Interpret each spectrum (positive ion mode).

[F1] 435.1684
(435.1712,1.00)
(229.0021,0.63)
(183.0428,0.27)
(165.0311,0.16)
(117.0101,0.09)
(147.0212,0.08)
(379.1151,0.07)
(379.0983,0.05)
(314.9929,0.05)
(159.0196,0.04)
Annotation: C19H33O7P2+; most likely C19H32O7P2 as [M+H]+. No structure assigned. Likely class: Benzene and substituted derivatives. (p = 0.91). Retention 2.0 min.
Ranked candidates for C19H32O7P2 [M+H]+: CC(C)(C)c1ccc(OP2OCC(CO)(COP(O)O)CO2)c(C(C)(C)C)c1 (in silico) (0.20); something else (0.80)
Fragment ions: 435.1712 = C19H33O7P2+ (precursor); 229.0021 = C5H11O6P2+; 165.0311 = C5H10O4P+; 159.0196 = C6H8O3P+; 147.0212 = C5H8O3P+

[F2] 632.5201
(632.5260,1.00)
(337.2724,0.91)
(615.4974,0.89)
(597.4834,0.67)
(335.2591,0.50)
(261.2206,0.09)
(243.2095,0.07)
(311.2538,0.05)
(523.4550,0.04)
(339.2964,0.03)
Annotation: C39H70NO5+; most likely C39H66O5 as [M+NH4]+. No structure assigned. Likely class: Glycerolipids. (p = 0.99). Retention 7.0 min.
Fragment ions: 632.5260 = C39H70NO5+ (precursor); 615.4974 = C39H67O5+ loss of NH3; 337.2724 = C21H37O3+; 335.2591 = C21H35O3+; 261.2206 = C18H29O+; 243.2095 = C18H27+

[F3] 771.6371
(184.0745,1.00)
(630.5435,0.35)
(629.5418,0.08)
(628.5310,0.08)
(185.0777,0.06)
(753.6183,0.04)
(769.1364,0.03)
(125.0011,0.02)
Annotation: [M+H]+ of SM 39:2;O2, C44H87N2O6P (rule-based lipid annotation). Only the total of carbons and double bonds is known. Retention 7.0 min.
Fragment ions: 184.0745 = C5H15NO4P+

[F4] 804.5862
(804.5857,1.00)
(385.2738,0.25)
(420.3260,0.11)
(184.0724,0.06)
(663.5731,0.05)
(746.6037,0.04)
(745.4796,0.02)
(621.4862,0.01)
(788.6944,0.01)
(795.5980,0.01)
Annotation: Ion formula C47H83NO7P+; adduct and structure open. Likely class: Glycerophospholipids. (p = 0.95). Retention 7.8 min.
Fragment ions: 804.5857 = C47H83NO7P+ (precursor); 663.5731 = C45H75O3+; 184.0724 = C5H15NO4P+

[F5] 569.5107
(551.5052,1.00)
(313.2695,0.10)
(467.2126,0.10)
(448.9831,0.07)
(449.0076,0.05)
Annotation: Best ion formula, uncertain: C35H69O5+. Retention 8.0 min.
Fragment ions: 551.5052 = C35H67O4+ loss of H2O

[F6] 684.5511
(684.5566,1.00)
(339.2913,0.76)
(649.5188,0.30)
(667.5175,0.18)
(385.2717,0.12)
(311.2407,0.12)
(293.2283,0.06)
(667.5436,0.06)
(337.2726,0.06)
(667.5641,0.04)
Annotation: Ion formula C43H74NO5+; adduct and structure open. Likely class: Glycerolipids. (p = 0.97). Retention 7.6 min.
Fragment ions: 684.5566 = C43H74NO5+ (precursor); 649.5188 = C43H69O4+ loss of H2O + NH3; 385.2717 = C25H37O3+; 339.2913 = C21H39O3+; 337.2726 = C21H37O3+; 293.2283 = C22H29+

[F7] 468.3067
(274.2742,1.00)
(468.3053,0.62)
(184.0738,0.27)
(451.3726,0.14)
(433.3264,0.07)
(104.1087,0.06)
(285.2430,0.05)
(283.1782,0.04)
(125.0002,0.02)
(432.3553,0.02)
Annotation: Ion formula C22H47NO7P+; adduct and structure open. Likely class: Glycerophospholipids. (p = 1.00). Retention 1.2 min.
Fragment ions: 468.3053 = C22H47NO7P+ (precursor); 285.2430 = C17H33O3+; 274.2742 = C16H36NO2+; 184.0738 = C5H15NO4P+

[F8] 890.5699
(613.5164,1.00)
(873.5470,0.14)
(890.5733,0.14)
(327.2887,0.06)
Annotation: phosphatidylinositol; PI 37:4; C46H81O13P; [M+NH4]+. Sum composition; the individual chains are not resolved. Retention 5.7 min.
Fragment ions: 890.5733 = C46H85NO13P+ (precursor); 873.5470 = C46H82O13P+ loss of NH3; 327.2887 = C20H39O3+

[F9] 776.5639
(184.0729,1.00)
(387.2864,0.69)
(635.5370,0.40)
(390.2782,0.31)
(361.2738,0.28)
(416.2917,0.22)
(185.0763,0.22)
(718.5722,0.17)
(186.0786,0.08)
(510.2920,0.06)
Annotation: Ion formula C45H79NO7P+; adduct and structure open. (p = 0.99). Retention 6.9 min.
Fragment ions: 416.2917 = C22H43NO4P+; 361.2738 = C23H37O3+; 184.0729 = C5H15NO4P+

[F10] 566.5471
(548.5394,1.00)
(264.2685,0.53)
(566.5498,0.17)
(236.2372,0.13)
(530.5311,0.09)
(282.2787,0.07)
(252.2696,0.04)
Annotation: [M+H]+ of Cer 18:1;O2/18:0, C36H71NO3 (rule-based lipid annotation). Retention 7.5 min.
Fragment ions: 566.5498 = C36H72NO3+ (precursor); 548.5394 = C36H70NO2+ loss of H2O; 530.5311 = C36H68NO+ loss of 2 H2O; 282.2787 = C18H36NO+; 264.2685 = C18H34N+; 252.2696 = C17H34N+; 236.2372 = C16H30N+

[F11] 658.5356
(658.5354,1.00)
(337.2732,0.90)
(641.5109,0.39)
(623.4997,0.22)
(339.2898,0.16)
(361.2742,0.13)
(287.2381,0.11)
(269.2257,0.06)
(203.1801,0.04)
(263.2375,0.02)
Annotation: Level 3: DG 18:2_20:4 | C41H68O5 | [M+NH4]+. Chain lengths come from the fragments; sn-positions and double-bond positions are open. Retention 7.3 min.
Fragment ions: 658.5354 = C41H72NO5+ (precursor); 641.5109 = C41H69O5+ loss of NH3; 623.4997 = C41H67O4+ loss of H2O + NH3; 361.2742 = C23H37O3+; 339.2898 = C21H39O3+; 337.2732 = C21H37O3+; 287.2381 = C20H31O+; 269.2257 = C20H29+; 203.1801 = C15H23+

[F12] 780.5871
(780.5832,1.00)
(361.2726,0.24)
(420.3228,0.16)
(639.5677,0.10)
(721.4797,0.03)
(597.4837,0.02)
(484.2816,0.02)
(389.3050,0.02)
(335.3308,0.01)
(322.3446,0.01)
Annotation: Tentative: PE O-40:5 (C45H82NO7P, [M+H]+). Retention 7.9 min.
Fragment ions: 780.5832 = C45H83NO7P+ (precursor); 484.2816 = C25H43NO6P+; 420.3228 = C22H47NO4P+; 361.2726 = C23H37O3+; 335.3308 = C23H43O+

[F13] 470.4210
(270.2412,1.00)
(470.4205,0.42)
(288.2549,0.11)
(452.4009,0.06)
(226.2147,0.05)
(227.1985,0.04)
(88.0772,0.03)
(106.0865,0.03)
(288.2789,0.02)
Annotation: C28H56NO4+; most likely C28H55NO4 as [M+H]+. No structure assigned. Likely class: Fatty Acyls. (p = 0.98). Retention 4.8 min.
Ranked candidates for C28H55NO4 [M+H]+: 2-[dodecanoyl(2-hydroxyethyl)amino]ethyl dodecanoate, CCCCCCCCCCCC(=O)OCCN(CCO)C(=O)CCCCCCCCCCC (0.43); 2-(2-dodecanoyloxyethylamino)ethyl dodecanoate, CCCCCCCCCCCC(=O)OCCNCCOC(=O)CCCCCCCCCCC (0.08); something else (0.49)
Fragment ions: 470.4205 = C28H56NO4+ (precursor); 288.2549 = C16H34NO3+; 270.2412 = C16H32NO2+

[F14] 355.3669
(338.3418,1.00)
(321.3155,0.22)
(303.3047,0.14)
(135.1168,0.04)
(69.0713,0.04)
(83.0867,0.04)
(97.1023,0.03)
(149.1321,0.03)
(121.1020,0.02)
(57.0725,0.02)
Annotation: Best ion formula, uncertain: C22H47N2O+. (p = 0.81). Retention 4.6 min.
Fragment ions: 338.3418 = C22H44NO+ loss of NH3

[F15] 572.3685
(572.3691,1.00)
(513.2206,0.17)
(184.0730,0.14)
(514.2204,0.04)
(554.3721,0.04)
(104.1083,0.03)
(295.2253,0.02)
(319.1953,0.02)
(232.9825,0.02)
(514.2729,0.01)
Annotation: Level 3: LPC 22:4 | C30H54NO7P | [M+H]+. Retention 1.9 min.
Fragment ions: 572.3691 = C30H55NO7P+ (precursor); 295.2253 = C18H31O3+; 184.0730 = C5H15NO4P+; 104.1083 = C5H14NO+

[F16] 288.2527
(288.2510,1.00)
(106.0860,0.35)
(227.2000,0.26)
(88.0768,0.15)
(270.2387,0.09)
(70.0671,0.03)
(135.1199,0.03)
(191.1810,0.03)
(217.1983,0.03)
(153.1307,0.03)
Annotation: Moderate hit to Lauryl diethanolamide, CCCCCCCCCCCC(=O)N(CCO)CCO; C16H33NO3 as [M+H]+. The formula is firmer than the structure. Chain, branch and double-bond positions are not determined. Belongs to Lipids and lipid-like molecules > Fatty Acyls. Retention 1.0 min.
Fragment ions: 288.2510 = C16H34NO3+ (precursor); 227.2000 = C14H27O2+ loss of C2H7NO; 106.0860 = C4H12NO2+; 88.0768 = C4H10NO+

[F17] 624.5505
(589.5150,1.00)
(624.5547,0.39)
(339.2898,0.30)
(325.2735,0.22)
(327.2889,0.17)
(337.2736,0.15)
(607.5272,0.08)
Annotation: diacylglycerol; DG 35:2; C38H70O5; [M+NH4]+. Only the total of carbons and double bonds is known. Retention 7.9 min.
Fragment ions: 624.5547 = C38H74NO5+ (precursor); 607.5272 = C38H71O5+ loss of NH3; 339.2898 = C21H39O3+; 337.2736 = C21H37O3+; 327.2889 = C20H39O3+; 325.2735 = C20H37O3+

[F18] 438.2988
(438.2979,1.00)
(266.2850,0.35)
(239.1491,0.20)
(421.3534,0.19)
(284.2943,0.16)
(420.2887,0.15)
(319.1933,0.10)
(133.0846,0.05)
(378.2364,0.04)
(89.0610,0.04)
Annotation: Lipid LPE O-16:1 (C21H44NO6P, [M+H]+); chains and positions are not fixed. (p = 0.91). Retention 2.1 min.
Fragment ions: 438.2979 = C21H45NO6P+ (precursor); 420.2887 = C21H43NO5P+ loss of H2O; 284.2943 = C18H38NO+; 266.2850 = C18H36N+

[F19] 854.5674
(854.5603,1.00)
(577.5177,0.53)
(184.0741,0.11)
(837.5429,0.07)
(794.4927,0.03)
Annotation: The ion is best explained as C43H85NO13P+. Retention 5.8 min.
Fragment ions: 577.5177 = C37H69O4+; 184.0741 = C5H15NO4P+

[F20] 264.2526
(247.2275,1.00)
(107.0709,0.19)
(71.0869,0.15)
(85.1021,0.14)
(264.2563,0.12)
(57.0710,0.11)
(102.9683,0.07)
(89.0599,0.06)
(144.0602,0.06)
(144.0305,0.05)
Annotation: C14H34NO3+; most likely C14H30O3 as [M+NH4]+. No structure assigned. (p = 0.91). Retention 1.2 min.
Ranked candidates for C14H30O3 [M+NH4]+: 2-(2-decoxyethoxy)ethanol, CCCCCCCCCCOCCOCCO (0.42); 2-[2-(8-methylnonoxy)ethoxy]ethanol, CC(C)CCCCCCCOCCOCCO (0.05); 2-[2-(3-methylnonoxy)ethoxy]ethanol, CCCCCCC(C)CCOCCOCCO (0.04); 2-[2-(7-methylnonoxy)ethoxy]ethanol, CCC(C)CCCCCCOCCOCCO (0.03); something else (0.46)
Fragment ions: 264.2563 = C14H34NO3+ (precursor); 247.2275 = C14H31O3+ loss of NH3; 107.0709 = C4H11O3+; 85.1021 = C6H13+; 71.0869 = C5H11+; 57.0710 = C4H9+

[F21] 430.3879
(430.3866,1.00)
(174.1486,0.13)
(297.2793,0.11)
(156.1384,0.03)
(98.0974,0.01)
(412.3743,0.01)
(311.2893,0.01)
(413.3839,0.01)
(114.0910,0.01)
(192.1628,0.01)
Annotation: C25H52NO4+; most likely C25H51NO4 as [M+H]+. No structure assigned. (p = 0.98). Retention 4.4 min.
Ranked candidates for C25H51NO4 [M+H]+: CCCCCCCCCCCCCCCC(=O)OC(C)CN(CC(C)O)CC(C)O (in silico) (0.17); something else (0.83)
Fragment ions: 430.3866 = C25H52NO4+ (precursor); 297.2793 = C19H37O2+; 174.1486 = C9H20NO2+; 156.1384 = C9H18NO+; 114.0910 = C6H12NO+; 98.0974 = C6H12N+

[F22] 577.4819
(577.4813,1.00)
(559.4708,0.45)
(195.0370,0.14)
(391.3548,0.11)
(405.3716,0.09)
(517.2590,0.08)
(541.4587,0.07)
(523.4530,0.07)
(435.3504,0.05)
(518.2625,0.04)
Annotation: Formula C36H64O5 ([M+H]+), rings plus double bonds: 5. No structure assigned. Retention 3.6 min.
Fragment ions: 577.4813 = C36H65O5+ (precursor); 559.4708 = C36H63O4+ loss of H2O; 541.4587 = C36H61O3+ loss of 2 H2O; 523.4530 = C36H59O2+ loss of 3 H2O; 435.3504 = C27H47O4+; 405.3716 = C27H49O2+; 391.3548 = C26H47O2+

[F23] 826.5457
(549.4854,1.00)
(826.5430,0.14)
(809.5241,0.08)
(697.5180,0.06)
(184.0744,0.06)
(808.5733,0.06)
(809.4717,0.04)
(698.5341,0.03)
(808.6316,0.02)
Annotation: C41H81NO13P+; most likely C41H77O13P as [M+NH4]+. No structure assigned. Likely class: Glycerophospholipids. (p = 0.98). Retention 5.2 min.
Fragment ions: 826.5430 = C41H81NO13P+ (precursor); 809.5241 = C41H78O13P+ loss of NH3; 697.5180 = C40H74O7P+; 184.0744 = C5H15NO4P+

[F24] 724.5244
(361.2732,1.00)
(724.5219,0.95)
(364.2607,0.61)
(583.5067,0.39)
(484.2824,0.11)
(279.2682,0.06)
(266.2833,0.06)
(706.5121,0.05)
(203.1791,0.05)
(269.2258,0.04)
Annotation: C41H74NO7P, seen as [M+H]+: PE O-36:5. Only the total of carbons and double bonds is known. Compound class: ether phosphatidylethanolamine. Retention 6.7 min.
Fragment ions: 724.5219 = C41H75NO7P+ (precursor); 583.5067 = C39H67O3+; 484.2824 = C25H43NO6P+; 364.2607 = C18H39NO4P+; 361.2732 = C23H37O3+; 279.2682 = C19H35O+; 269.2258 = C20H29+; 266.2833 = C18H36N+; 203.1791 = C15H23+

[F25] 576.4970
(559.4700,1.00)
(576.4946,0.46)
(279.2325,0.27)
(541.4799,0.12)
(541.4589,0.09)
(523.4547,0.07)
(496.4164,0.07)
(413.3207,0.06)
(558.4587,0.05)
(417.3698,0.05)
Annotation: C36H66NO4+; most likely C36H62O4 as [M+NH4]+. No structure assigned. (p = 0.93). Retention 3.9 min.
Fragment ions: 576.4946 = C36H66NO4+ (precursor); 559.4700 = C36H63O4+ loss of NH3; 541.4589 = C36H61O3+ loss of H2O + NH3; 523.4547 = C36H59O2+ loss of 2 H2O + NH3; 496.4164 = C33H54NO2+ loss of C3H12O2; 279.2325 = C18H31O2+

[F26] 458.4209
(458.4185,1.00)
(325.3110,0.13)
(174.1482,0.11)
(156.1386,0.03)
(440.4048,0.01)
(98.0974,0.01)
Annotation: C27H56NO4+; most likely C27H55NO4 as [M+H]+. No structure assigned. Likely class: Fatty Acyls. (p = 0.94). Retention 5.1 min.
Ranked candidates for C27H55NO4 [M+H]+: CCCCCCCCCCCCCCCCCC(=O)OC(C)CN(CC(C)O)CC(C)O (in silico) (0.10); something else (0.90)
Fragment ions: 458.4185 = C27H56NO4+ (precursor); 325.3110 = C21H41O2+; 174.1482 = C9H20NO2+; 156.1386 = C9H18NO+; 98.0974 = C6H12N+

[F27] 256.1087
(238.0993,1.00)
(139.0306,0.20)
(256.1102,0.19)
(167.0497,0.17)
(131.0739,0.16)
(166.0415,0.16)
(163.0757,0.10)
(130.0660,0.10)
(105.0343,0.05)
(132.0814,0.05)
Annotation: Level 2: Radafaxine | C13H18ClNO2 | [M+H]+ | CC1NC(C)(C)COC1(O)c1cccc(Cl)c1 The isomer hydroxybupropion (CC(NC(C)(C)CO)C(=O)c1cccc(Cl)c1) fits about as well. Belongs to Organoheterocyclic compounds > Oxazinanes. Retention 0.5 min.
Fragment ions: 256.1102 = C13H19ClNO2+ (precursor); 238.0993 = C13H17ClNO+ loss of H2O; 166.0415 = C9H9ClN+ loss of C4H10O2; 139.0306 = C8H8Cl+; 132.0814 = C9H10N+; 130.0660 = C9H8N+

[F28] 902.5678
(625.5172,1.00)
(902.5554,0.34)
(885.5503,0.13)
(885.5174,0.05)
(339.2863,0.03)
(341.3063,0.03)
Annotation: [M+NH4]+ of PI 38:5, C47H81O13P (rule-based lipid annotation). Retention 5.6 min.
Fragment ions: 885.5503 = C47H82O13P+ loss of NH3

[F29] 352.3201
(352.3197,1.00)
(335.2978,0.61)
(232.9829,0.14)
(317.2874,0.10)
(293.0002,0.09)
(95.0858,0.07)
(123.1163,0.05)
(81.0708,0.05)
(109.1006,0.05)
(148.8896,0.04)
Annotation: Ion formula C22H42NO2+; adduct and structure open. (p = 1.00). Retention 2.1 min.
Fragment ions: 352.3197 = C22H42NO2+ (precursor); 335.2978 = C22H39O2+ loss of NH3; 123.1163 = C9H15+; 109.1006 = C8H13+; 95.0858 = C7H11+; 81.0708 = C6H9+

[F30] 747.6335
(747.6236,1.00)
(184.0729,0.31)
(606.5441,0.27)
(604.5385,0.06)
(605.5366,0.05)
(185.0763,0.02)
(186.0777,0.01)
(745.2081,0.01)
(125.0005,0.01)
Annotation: SM 37:0;O2, C42H87N2O6P, [M+H]+; sphingomyelin by its class-specific fragments. Retention 7.0 min.
Fragment ions: 605.5366 = C34H74N2O4P+; 184.0729 = C5H15NO4P+

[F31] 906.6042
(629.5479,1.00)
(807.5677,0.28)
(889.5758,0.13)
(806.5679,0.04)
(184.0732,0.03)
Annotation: phosphatidylinositol; PI 38:3; C47H85O13P; [M+NH4]+. Only the total of carbons and double bonds is known. Retention 6.2 min.
Fragment ions: 889.5758 = C47H86O13P+ loss of NH3

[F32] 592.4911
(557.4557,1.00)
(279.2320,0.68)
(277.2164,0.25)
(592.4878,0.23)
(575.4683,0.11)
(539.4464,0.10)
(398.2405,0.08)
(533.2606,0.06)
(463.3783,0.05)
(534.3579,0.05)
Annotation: C36H66NO5+; most likely C36H62O5 as [M+NH4]+. No structure assigned. (p = 0.98). Retention 1.8 min.
Ranked candidates for C36H62O5 [M+NH4]+: CCC=CCC=CCC(O)CCCCCCCCC(=O)OC(CC=CCC=CCC)CCCCCCCCC(=O)O (0.04); CCC=CCCC(O)CC=CCCCCCCCC(=O)OC(CC=CCCCCCCCC(=O)O)CCC=CCC (0.03); CCCCCC1OC1CC=CCCCCCCCC(=O)OCCCCCC=CCC=CCCCCCCCC(=O)O (in silico) (0.03); CCCCCC=CCC1OC1CCCCCCCC(=O)OC(=O)CCCCCCCC=CCC1OC1CCCCC (in silico) (0.03); something else (0.87)
Fragment ions: 575.4683 = C36H63O5+ loss of NH3; 557.4557 = C36H61O4+ loss of H2O + NH3; 539.4464 = C36H59O3+ loss of 2 H2O + NH3; 463.3783 = C29H51O4+; 279.2320 = C18H31O2+; 277.2164 = C18H29O2+

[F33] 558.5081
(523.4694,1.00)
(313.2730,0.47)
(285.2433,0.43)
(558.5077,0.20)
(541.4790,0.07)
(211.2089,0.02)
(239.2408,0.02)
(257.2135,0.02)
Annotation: diacylglycerol; DG 14:0_16:0; C33H64O5; [M+NH4]+. The spectrum gives chain length, not branching or attachment site. Retention 7.4 min.
Fragment ions: 558.5077 = C33H68NO5+ (precursor); 523.4694 = C33H63O4+ loss of H2O + NH3; 313.2730 = C19H37O3+; 285.2433 = C17H33O3+

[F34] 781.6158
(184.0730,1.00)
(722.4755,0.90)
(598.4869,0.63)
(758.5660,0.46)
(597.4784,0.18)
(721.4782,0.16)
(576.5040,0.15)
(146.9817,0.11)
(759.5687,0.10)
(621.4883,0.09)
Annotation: Lipid SM 40:4;O2 (C45H85N2O6P, [M+H]+); chains and positions are not fixed. (p = 0.97). Retention 6.3 min.
Fragment ions: 597.4784 = C34H66N2O4P+; 184.0730 = C5H15NO4P+

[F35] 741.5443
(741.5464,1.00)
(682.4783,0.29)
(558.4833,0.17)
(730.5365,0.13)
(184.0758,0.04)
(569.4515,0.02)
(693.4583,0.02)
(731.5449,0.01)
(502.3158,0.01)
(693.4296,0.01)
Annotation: C39H79N2NaO7P+; most likely C39H79N2O7P as [M+Na]+. No structure assigned. (p = 0.94). Retention 5.7 min.
Fragment ions: 741.5464 = C39H79N2NaO7P+ (precursor); 682.4783 = C36H70NNaO7P+ loss of C3H9N; 184.0758 = C12H10NO+

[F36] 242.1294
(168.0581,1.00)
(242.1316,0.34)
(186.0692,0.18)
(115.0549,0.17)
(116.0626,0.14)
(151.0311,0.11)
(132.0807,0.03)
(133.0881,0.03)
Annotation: [M+H]+ of threo-Dihydrobupropion (C13H20ClNO); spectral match. c1(Cl)cccc(C(O)C(C)NC(C)(C)C)c1. Retention 0.5 min.
Fragment ions: 242.1316 = C13H21ClNO+ (precursor); 186.0692 = C9H13ClNO+ loss of C4H8; 168.0581 = C9H11ClN+ loss of C4H10O; 132.0807 = C9H10N+; 115.0549 = C9H7+

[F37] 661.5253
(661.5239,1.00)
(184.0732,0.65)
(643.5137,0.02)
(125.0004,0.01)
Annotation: C36H74N2O6P+; most likely C36H73N2O6P as [M+H]+. No structure assigned. Likely class: Sphingolipids. (p = 0.99). Retention 4.8 min.
Fragment ions: 661.5239 = C36H74N2O6P+ (precursor); 184.0732 = C5H15NO4P+

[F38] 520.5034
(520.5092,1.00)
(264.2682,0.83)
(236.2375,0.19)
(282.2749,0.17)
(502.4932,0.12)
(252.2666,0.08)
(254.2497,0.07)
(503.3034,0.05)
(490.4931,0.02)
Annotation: [M+H-H2O]+ of Cer 18:1;O2/16:0, C34H67NO3 (rule-based lipid annotation). Double-bond positions are not determined. Retention 6.9 min.
Fragment ions: 520.5092 = C34H66NO2+ (precursor); 264.2682 = C18H34N+; 254.2497 = C16H32NO+; 236.2375 = C16H30N+

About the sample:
Organism: Homo sapiens
Time: baseline before first ECT
Method: QTOF positive mode
Treatment: electroconvulsive therapy
Material: blood plasma
Clinical group: treatment-resistant depression
Study: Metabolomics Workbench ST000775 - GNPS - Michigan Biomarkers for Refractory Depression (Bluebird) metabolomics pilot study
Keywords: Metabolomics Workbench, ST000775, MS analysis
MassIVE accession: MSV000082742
